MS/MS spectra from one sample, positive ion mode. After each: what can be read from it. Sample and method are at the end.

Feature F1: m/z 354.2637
above 50% of base peak: m/z 117.0544 [C5H9O3+]
20-50%: m/z 71.0853 [C5H11+],151.0752 [C9H11O2+],85.1010 [C6H13+]
5-20%: m/z 121.0644 [C8H9O+],57.0696 [C4H9+],211.0958 [C11H15O4+]
below 5%: m/z 79.0205,93.0363,95.0156,59.0489,133.0641,131.0880,90.0543,221.7435
Call: The ion is C20H36NO4+. RT 20.5 min.

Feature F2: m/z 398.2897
above 50% of base peak: m/z 117.0544 [C5H9O3+]
5-20%: m/z 149.0960 [C10H13O+],71.0853 [C5H11+],133.0644 [C9H9O+],85.1010 [C6H13+],121.0646 [C8H9O+],59.0488 [C3H7O+],177.0904 [C11H13O2+],135.0804 [C9H11O+]
below 5%: m/z 57.0696,247.2061,165.0907,255.1230,121.1010
Call: The ion is C22H40NO5+. Likely class: Phenol ethers. RT 20.6 min.

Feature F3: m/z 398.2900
above 50% of base peak: m/z 117.0545 [C5H9O3+]
5-20%: m/z 149.0962 [C10H13O+],133.0647 [C9H9O+],121.0647 [C8H9O+],71.0854 [C5H11+],85.1011 [C6H13+],135.0802 [C9H11O+],59.0490 [C3H7O+],177.0909 [C11H13O2+]
below 5%: m/z 165.0901,87.0433,149.0593,57.0694,255.1204
Call: Likely formula C22H36O5 ([M+NH4]+, ion C22H40NO5+). RT 20.6 min.

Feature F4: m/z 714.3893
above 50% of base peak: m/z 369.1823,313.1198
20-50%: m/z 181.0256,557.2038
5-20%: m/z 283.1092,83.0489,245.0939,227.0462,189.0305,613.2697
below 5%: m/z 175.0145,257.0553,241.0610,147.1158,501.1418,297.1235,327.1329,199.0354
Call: Unassigned. RT 20.8 min.

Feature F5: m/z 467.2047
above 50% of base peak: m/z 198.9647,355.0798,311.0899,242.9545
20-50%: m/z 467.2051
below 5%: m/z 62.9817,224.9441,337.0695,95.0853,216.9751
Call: No confident match or formula. RT 20.9 min.

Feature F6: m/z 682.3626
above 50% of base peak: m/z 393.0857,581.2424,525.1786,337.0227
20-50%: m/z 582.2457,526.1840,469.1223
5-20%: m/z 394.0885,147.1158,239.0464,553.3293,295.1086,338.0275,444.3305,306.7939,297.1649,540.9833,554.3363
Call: No annotation. RT 20.9 min.

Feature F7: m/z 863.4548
above 50% of base peak: m/z 863.4562 [precursor]
20-50%: m/z 737.3851 [C40H58NaO11+],693.3989 [C41H57O9+]
5-20%: m/z 521.2872,416.6805,88.0155,436.8099,127.0072,165.0936,148.0000,281.1547,222.7803,65.8943,664.5273,239.2933,106.0400,156.0392,250.8657
Call: Likely formula C47H68O13 ([M+Na]+, ion C47H68NaO13+). Another ion of the same compound would help confirm this. RT 21.1 min.

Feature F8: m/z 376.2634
above 50% of base peak: m/z 376.2632 [precursor]
20-50%: m/z 319.1927 [C22H25NO+•],361.2396 [C25H31NO+•],346.2155 [C24H28NO+]
5-20%: m/z 277.1462 [C19H19NO+•],320.2004 [C22H26NO+],304.1696 [C21H22NO+],351.1825
below 5%: m/z 318.1851 [C22H24NO+],309.1354,306.1841 [C21H24NO+],360.2316 [C25H30NO+],344.2355,158.0957 [C11H12N+],334.2151 [C23H28NO+],348.2669 [C25H34N+],364.0254,250.1291
Call: The ion is C26H34NO+. RT 21.1 min.

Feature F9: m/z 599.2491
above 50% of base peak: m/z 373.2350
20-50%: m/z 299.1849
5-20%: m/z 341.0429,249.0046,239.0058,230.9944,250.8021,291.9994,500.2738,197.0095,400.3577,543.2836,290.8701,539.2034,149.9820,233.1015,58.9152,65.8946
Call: Unassigned. RT 21.2 min.

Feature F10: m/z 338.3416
above 50% of base peak: m/z 97.1008 [C7H13+],83.0852 [C6H11+],135.1168 [C10H15+],69.0696 [C5H9+],338.3417 [precursor],95.0854 [C7H11+],149.1325 [C11H17+]
20-50%: m/z 114.0912 [C6H12NO+],303.3042 [C22H39+],111.1166 [C8H15+],81.0696 [C6H9+],121.1010 [C9H13+],100.0755 [C5H10NO+],109.1010 [C8H13+],128.1068 [C7H14NO+],71.0852 [C5H11+],321.3151 [C22H41O+],107.0853 [C8H11+]
Call: [M+H]+ of FA 22:1 amide, C22H43NO; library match, given at the level the spectrum supports. Belongs to fatty acid amide. RT 21.3 min.

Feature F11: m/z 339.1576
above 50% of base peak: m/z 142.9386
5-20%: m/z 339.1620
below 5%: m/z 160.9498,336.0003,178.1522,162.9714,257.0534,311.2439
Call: No confident match or formula. RT 21.6 min.

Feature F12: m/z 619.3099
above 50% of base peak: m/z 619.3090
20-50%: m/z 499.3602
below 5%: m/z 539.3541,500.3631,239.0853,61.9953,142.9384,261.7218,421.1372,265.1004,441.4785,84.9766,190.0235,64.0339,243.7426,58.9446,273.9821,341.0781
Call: No annotation. RT 21.7 min.

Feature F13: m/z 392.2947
above 50% of base peak: m/z 392.2951 [precursor],336.2324 [C23H30NO+],280.1698 [C19H22NO+]
5-20%: m/z 337.2357,281.1731,173.1200
below 5%: m/z 335.2243,263.1435,320.2007,362.2483,158.0963
Call: Likely formula C27H37NO ([M+H]+, ion C27H38NO+). RT 21.7 min.

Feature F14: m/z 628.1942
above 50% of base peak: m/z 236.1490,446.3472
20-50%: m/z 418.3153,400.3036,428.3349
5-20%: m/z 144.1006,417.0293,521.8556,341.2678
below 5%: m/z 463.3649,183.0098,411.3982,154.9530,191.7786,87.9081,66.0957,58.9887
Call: Unknown. RT 21.7 min.

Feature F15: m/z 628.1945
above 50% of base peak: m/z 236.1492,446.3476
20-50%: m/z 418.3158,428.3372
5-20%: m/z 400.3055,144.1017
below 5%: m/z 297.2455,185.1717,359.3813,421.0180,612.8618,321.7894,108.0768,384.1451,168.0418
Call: Unknown. RT 21.7 min.

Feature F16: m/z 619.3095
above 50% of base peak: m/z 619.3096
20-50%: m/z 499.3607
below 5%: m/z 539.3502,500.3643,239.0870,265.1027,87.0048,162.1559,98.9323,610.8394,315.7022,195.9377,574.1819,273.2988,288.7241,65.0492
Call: No annotation. RT 21.8 min.

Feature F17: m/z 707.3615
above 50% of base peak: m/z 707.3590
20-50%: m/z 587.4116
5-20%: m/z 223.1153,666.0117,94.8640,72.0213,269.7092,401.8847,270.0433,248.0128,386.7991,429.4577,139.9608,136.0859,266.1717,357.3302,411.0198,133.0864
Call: Unknown. RT 21.9 min.

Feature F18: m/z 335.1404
above 50% of base peak: m/z 251.0467 [C12H12O4P+]
5-20%: m/z 293.0937 [C15H18O4P+]
below 5%: m/z 335.1375 [precursor]
Call: Likely formula C18H23O4P ([M+H]+, ion C18H24O4P+). Likely class: Organic phosphoric acids and derivatives. RT 21.9 min.
Possible structures for C18H23O4P [M+H]+ (probability): 6% bis(2-propan-2-ylphenyl) hydrogen phosphate, CC(C)c1ccccc1OP(=O)(O)Oc1ccccc1C(C)C; 6% bis(4-propan-2-ylphenyl) hydrogen phosphate, CC(C)c1ccc(OP(=O)(O)Oc2ccc(C(C)C)cc2)cc1; 6% bis(3-propan-2-ylphenyl) hydrogen phosphate, CC(C)c1cccc(OP(=O)(O)Oc2cccc(C(C)C)c2)c1; 82% something else

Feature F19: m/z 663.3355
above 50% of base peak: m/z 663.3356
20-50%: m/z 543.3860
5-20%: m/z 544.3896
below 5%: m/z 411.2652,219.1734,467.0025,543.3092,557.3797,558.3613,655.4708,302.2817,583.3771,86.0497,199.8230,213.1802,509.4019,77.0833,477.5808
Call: No annotation. RT 21.9 min.

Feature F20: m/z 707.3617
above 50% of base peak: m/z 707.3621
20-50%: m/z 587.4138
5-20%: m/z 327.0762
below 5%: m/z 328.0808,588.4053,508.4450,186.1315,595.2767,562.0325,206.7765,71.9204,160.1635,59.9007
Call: Not annotated. RT 21.9 min.

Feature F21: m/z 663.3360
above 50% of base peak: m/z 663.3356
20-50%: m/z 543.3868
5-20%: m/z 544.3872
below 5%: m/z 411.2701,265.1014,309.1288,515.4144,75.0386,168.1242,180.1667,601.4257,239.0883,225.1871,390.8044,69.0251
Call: No annotation. RT 21.9 min.

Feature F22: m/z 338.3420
above 50% of base peak: m/z 97.1010 [C7H13+],83.0854 [C6H11+],135.1169 [C10H15+],111.1167 [C8H15+],95.0854 [C7H11+],114.0913 [C6H12NO+],69.0697 [C5H9+],338.3419 [precursor]
20-50%: m/z 121.1012 [C9H13+],149.1326 [C11H17+],109.1011 [C8H13+],81.0697 [C6H9+],100.0755 [C5H10NO+],303.3047 [C22H39+],128.1070 [C7H14NO+],71.0854 [C5H11+],111.0803 [C7H11O+],97.0647 [C6H9O+]
Call: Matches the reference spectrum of FA 22:1 amide: C22H43NO, ion [M+H]+. Class: fatty acid amide. RT 22.1 min.

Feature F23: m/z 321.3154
above 50% of base peak: m/z 321.3145 [precursor],97.1009 [C7H13+],95.0853 [C7H11+],83.0852 [C6H11+]
20-50%: m/z 109.1009 [C8H13+],69.0696 [C5H9+],81.0696 [C6H9+],303.3044 [C22H39+],111.1166 [C8H15+],135.1167 [C10H15+],123.1166 [C9H15+],121.1009 [C9H13+],149.1324 [C11H17+]
5-20%: m/z 111.0802 [C7H11O+],71.0853 [C5H11+],97.0645 [C6H9O+],85.1008 [C6H13+],67.0540 [C5H7+]
Call: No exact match. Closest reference: FA 18:1 ([M+H-H2O]+ 265.2526), shifted by +56.0626 (+C4H8). 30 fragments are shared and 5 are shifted. That gives C22H41O+. Most simply C4H8 more (longer chain), position undetermined. RT 22.1 min.

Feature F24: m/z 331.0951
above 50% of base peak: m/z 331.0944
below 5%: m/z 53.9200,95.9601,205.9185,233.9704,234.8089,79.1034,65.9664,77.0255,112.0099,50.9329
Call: Unassigned. RT 22.6 min.

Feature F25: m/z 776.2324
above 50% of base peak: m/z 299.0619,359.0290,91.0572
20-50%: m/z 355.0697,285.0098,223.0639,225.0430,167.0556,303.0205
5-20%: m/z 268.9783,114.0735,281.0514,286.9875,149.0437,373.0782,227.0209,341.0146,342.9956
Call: No annotation. RT 22.8 min.

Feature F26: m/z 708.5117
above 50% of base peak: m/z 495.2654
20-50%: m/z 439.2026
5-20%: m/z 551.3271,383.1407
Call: Not annotated. RT 22.9 min.

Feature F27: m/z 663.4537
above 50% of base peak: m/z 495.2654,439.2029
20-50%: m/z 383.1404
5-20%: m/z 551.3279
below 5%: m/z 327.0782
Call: Unknown. RT 22.9 min.

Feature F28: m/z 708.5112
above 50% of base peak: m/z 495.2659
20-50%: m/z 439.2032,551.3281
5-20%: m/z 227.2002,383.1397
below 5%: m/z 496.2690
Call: No confident match or formula. RT 22.9 min.

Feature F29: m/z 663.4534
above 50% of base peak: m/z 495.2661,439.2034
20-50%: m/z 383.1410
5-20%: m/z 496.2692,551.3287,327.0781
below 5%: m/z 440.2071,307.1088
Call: No confident match or formula. RT 22.9 min.

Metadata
Source given for the study: environmental samples
Acquired on: Q Exactive
Study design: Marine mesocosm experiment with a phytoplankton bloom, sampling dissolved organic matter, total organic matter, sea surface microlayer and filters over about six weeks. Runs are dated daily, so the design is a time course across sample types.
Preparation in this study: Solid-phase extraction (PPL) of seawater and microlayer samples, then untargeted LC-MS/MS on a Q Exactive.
Setting: seaspray mesocosm
Extract: solid-phase extraction (PPL)
Material: dissolved organic matter
Study: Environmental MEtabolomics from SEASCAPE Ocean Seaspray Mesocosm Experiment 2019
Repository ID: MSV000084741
